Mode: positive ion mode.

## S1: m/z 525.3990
57.0701 609 C4H9+
59.0494 148 C3H7O+
71.0855 701 C5H11+
85.1011 688 C6H13+
87.0440 102 C4H7O2+
89.0596 999 C4H9O2+
99.1167 60 C7H15+
103.0753 68 C5H11O2+
130.0862 67
131.0702 45 C6H11O3+
133.0858 701 C6H13O3+
177.1119 167 C8H17O4+
199.2054 35
327.2011 84 C14H31O8+ (loss of C13H26O)
Assignment: Likely formula C27H56O9 ([M+H]+, ion C27H57O9+). Class: Organooxygen compounds. RT = 6.9 min.
Possible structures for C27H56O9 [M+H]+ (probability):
CCCCCCCCCCCOCCOCCOCCOCCOCCOCCOCCOCCO 0.43
none of these 0.57

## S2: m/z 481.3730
57.0701 770 C4H9+
59.0493 195 C3H7O+
71.0855 950 C5H11+
85.1011 910 C6H13+
87.0439 87 C4H7O2+
89.0595 999 C4H9O2+
97.1011 44 C7H13+
99.1167 80 C7H15+
103.0752 69 C5H11O2+
130.0861 72
133.0857 574 C6H13O3+
177.1119 220 C8H17O4+
199.2053 50 C13H27O+
283.1746 147 C12H27O7+ (loss of C13H26O)
Assignment: Likely formula C25H52O8 ([M+H]+, ion C25H53O8+). Class: Organooxygen compounds. RT = 6.9 min.
Possible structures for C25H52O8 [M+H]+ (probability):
CCCCCCCCCCCOCCOCCOCCOCCOCCOCCOCCO 0.30
none of these 0.70

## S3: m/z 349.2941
57.0701 811 C4H9+
59.0493 225 C3H7O+
71.0855 999 C5H11+
72.0888 29
73.0283 32
85.1010 716 C6H13+
86.1043 28
89.0595 226
99.1166 57 C7H15+
103.0752 27
133.0857 144
141.1636 24
151.0962 76 C6H15O4+ (loss of C13H26O)
199.2054 36
Assignment: Ion formula C19H41O5+; adduct and structure open. Class: Organooxygen compounds. RT = 6.9 min

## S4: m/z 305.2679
57.0701 775 C4H9+
59.0493 238 C3H7O+
71.0855 999 C5H11+
72.0888 25
73.0283 48
85.1010 542 C6H13+
89.0595 249
99.1166 37 C7H15+
107.0701 47 C4H11O3+ (loss of C13H26O)
113.0595 82
114.0629 40
117.0908 28
133.0858 38
151.0963 69 C6H15O4+ (loss of C11H22)
Assignment: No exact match. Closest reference: Triethylene Glycol Monododecyl Ether, CCCCCCCCCCCCOCCOCCOCCO ([M+H]+ 319.2843), shifted by -14.0157 (-CH2). 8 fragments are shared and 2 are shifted. That gives C17H36O4 ([M+H]+). The scaffold is a hypothesis. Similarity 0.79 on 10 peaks. RT = 6.9 min

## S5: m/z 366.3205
57.0701 793 C4H9+
59.0493 151 C3H7O+
71.0855 999 C5H11+
73.0283 42 C3H5O2+
85.1010 979 C6H13+
89.0595 473
99.1167 111 C7H15+
133.0857 353
141.1636 89 C10H21+
151.0962 154 C6H15O4+
195.1225 123 C8H19O5+ (loss of C11H25N)
199.2054 153 C13H27O+ (loss of C6H17NO4)
349.2944 314 C19H41O5+ (loss of NH3)
350.2980 44
Assignment: Likely formula C19H40O5 ([M+NH4]+, ion C19H44NO5+). Class: Organooxygen compounds. RT = 6.9 min

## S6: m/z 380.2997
57.0701 135 C4H9+
59.0493 25
71.0855 187 C5H11+
85.1010 113 C6H13+
87.0439 999 C4H7O2+
88.0473 26
89.0595 143 C4H9O2+
103.0388 15
107.0701 15
133.0857 61 C6H13O3+
177.1119 14
195.1225 118 C8H19O5+ (loss of C11H23NO)
339.1566 29
363.3105 35
Assignment: Likely formula C19H38O6 ([M+NH4]+, ion C19H42NO6+). RT = 6.9 min

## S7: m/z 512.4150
57.0701 622 C4H9+
59.0493 120 C3H7O+
71.0855 651 C5H11+
85.1010 549 C6H13+
87.0439 183 C4H7O2+
89.0595 999 C4H9O2+
97.1010 101 C7H13+
99.1167 83 C7H15+
103.0388 290 C4H7O3+
133.0857 697 C6H13O3+
177.1118 224 C8H17O4+
189.1118 79 C9H17O4+
327.2006 247 C14H31O8+ (loss of C12H27N)
495.3915 185
Assignment: Ion formula C26H58NO8+; adduct and structure open. Class: Organooxygen compounds. RT = 6.9 min

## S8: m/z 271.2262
57.0701 282 C4H9+
67.0542 336 C5H7+
69.0699 435 C5H9+
81.0698 745 C6H9+ (loss of C10H22O3)
83.0854 319 C6H11+ (loss of C10H20O3)
95.0854 999 C7H11+ (loss of C9H20O3)
97.1010 286 C7H13+ (loss of C9H18O3)
109.1010 617 C8H13+ (loss of C8H18O3)
123.1166 322 C9H15+ (loss of C7H16O3)
141.0180 422
187.0235 321
207.2105 228 C15H27+ (loss of CH2O2 + H2O)
217.1947 437 C16H25+ (loss of 3 H2O)
235.2051 365 C16H27O+ (loss of 2 H2O)
Assignment: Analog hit: 8-hydroxy-8-(3-octyloxiran-2-yl)octanoic acid | CCCCCCCCC1OC1C(O)CCCCCCC(=O)O | [M+H-H2O]+ | delta -26.0157 | -C2H2. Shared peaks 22, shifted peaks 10. Ion formula C16H31O3+. Treat the relationship as a lead only. RT = 6.9 min

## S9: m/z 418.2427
57.0701 77 C4H9+
123.0073 66
141.0179 403 C6H5O4+
159.0285 426 C6H7O5+
169.0128 419 C7H5O5+
187.0234 999 C7H7O6+
188.0267 42
215.0182 506 C8H7O7+
225.0751 68 C11H13O5+ (loss of C9H23NO3)
243.0858 125 C11H15O6+ (loss of C9H21NO2)
271.0807 458
272.0840 37
299.1482 119 C15H23O6+ (loss of C5H13NO2)
401.2153 28
Assignment: Likely formula C20H32O8 ([M+NH4]+, ion C20H36NO8+). Class: Carboxylic acids and derivatives. RT = 7.0 min

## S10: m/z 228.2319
57.0701 94 C4H9+ (loss of C10H21NO)
67.0542 101 C5H7+ (loss of C9H23NO)
69.0699 91 C5H9+ (loss of C9H21NO)
81.0698 173 C6H9+ (loss of C8H21NO)
83.0854 161 C6H11+ (loss of C8H19NO)
88.0755 85 C4H10NO+ (loss of C10H20)
95.0854 352 C7H11+ (loss of C7H19NO)
97.1010 121 C7H13+ (loss of C7H17NO)
109.1010 256 C8H13+ (loss of C6H17NO)
163.9646 130
175.1478 244
186.9807 95
193.1585 117
228.2317 999 C14H30NO+ precursor
Assignment: Likely formula C14H29NO ([M+H]+, ion C14H30NO+). RT = 7.0 min.
Possible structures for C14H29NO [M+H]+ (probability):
2-aminotetradec-3-en-1-ol, CCCCCCCCCCC=CC(N)CO 0.27
none of these 0.73

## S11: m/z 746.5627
57.0701 461 C4H9+
71.0855 508 C5H11+
73.0647 85 C4H9O+
85.1011 360 C6H13+
87.0439 157 C4H7O2+
89.0595 999 C4H9O2+
99.1167 58 C7H15+
103.0389 62 C4H7O3+
117.0908 103 C6H13O2+
130.0861 69
133.0857 679 C6H13O3+
177.1119 259 C8H17O4+
221.1381 62 C10H21O5+
746.5594 70 C37H80NO13+ precursor
Assignment: Likely formula C37H76O13 ([M+NH4]+, ion C37H80NO13+). Class: Organooxygen compounds. RT = 7.1 min.
Possible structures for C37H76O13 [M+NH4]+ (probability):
CCCCCCCCCCCCCOCCOCCOCCOCCOCCOCCOCCOCCOCCOCCOCCOCCO 0.30
CC(C)CCCCCCCCCCOCCOCCOCCOCCOCCOCCOCCOCCOCCOCCOCCOCCO 0.06
none of these 0.64

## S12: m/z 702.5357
57.0701 443 C4H9+
69.0699 57 C5H9+
71.0855 500 C5H11+
73.0647 65 C4H9O+
85.1011 347 C6H13+
87.0439 133 C4H7O2+
89.0596 999 C4H9O2+
99.1167 56 C7H15+
117.0908 100 C6H13O2+
130.0862 61
133.0857 689 C6H13O3+
177.1119 254 C8H17O4+
685.5084 75 C35H73O12+ (loss of NH3)
702.5314 72 C35H76NO12+ precursor
Assignment: Likely formula C35H72O12 ([M+NH4]+, ion C35H76NO12+). Class: Organooxygen compounds. RT = 7.1 min.
Possible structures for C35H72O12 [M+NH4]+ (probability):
CCCCCCCCCCCCCOCCOCCOCCOCCOCCOCCOCCOCCOCCOCCOCCO 0.30
CC(C)CCCCCCCCCCOCCOCCOCCOCCOCCOCCOCCOCCOCCOCCOCCO 0.08
none of these 0.62

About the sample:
Source given for the study: built environment
Mass spectrometer: Q Exactive
Sample: method: C18 positive ESI Q Exactive Plus; extract: 50% ethanol; setting: office building; surface location: building_door_handle; material: metal surface swab
Project: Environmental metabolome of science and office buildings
Keywords: built environment
Accession: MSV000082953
